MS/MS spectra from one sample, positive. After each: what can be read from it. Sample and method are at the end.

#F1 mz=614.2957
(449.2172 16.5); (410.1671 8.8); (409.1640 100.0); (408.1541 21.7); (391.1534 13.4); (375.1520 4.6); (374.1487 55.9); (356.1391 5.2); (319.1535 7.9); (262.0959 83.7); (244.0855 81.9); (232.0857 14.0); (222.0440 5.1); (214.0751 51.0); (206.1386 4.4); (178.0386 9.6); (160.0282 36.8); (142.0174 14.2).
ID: Not annotated. Observed at 0.5 min.

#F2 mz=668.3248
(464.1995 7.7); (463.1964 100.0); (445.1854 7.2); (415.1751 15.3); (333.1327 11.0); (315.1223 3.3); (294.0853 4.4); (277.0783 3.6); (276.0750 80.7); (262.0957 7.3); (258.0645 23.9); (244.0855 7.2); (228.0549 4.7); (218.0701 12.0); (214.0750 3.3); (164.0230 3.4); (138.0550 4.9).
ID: Unassigned. Observed at 0.5 min.

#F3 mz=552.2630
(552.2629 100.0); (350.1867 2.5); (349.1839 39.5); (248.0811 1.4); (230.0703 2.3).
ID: Not annotated. Observed at 2.0 min.

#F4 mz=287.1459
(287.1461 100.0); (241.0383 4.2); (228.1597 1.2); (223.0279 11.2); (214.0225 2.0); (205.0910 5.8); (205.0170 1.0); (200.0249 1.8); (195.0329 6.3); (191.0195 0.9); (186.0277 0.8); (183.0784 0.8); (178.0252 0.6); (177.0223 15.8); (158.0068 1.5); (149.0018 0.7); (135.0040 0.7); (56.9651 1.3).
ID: No confident match or formula. Observed at 2.3 min.

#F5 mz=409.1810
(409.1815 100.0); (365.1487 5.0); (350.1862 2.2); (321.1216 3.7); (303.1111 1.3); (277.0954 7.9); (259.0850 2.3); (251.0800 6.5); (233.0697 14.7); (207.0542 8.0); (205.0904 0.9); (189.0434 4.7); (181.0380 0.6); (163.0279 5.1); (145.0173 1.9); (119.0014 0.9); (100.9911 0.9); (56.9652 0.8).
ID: Unknown. Observed at 2.4 min.

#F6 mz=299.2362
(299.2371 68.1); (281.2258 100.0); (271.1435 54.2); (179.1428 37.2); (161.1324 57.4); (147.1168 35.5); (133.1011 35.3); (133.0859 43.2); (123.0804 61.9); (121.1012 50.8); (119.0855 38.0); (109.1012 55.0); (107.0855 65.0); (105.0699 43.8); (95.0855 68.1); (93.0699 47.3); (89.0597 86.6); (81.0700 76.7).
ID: Ion formula C21H31O+; adduct and structure open. Observed at 4.4 min.
Assigned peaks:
- m/z 81.0700 C6H9+
- m/z 93.0699 C7H9+
- m/z 95.0855 C7H11+
- m/z 105.0699 C8H9+
- m/z 107.0855 C8H11+
- m/z 109.1012 C8H13+
- m/z 119.0855 C9H11+
- m/z 123.0804 C8H11O+
- m/z 147.1168 C11H15+
- m/z 161.1324 C12H17+
- m/z 179.1428 C12H19O+
- m/z 281.2258 C21H29+
- m/z 299.2371 precursor

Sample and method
Organism or sample type: Homo sapiens
Mass spectrometer: Q Exactive
Study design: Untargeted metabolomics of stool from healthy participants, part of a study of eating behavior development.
Sample metadata: material: stool; method: C18 RP-UHPLC, Q Exactive, positive mode; extract: ethanol-water (9:1); clinical group: healthy
Project: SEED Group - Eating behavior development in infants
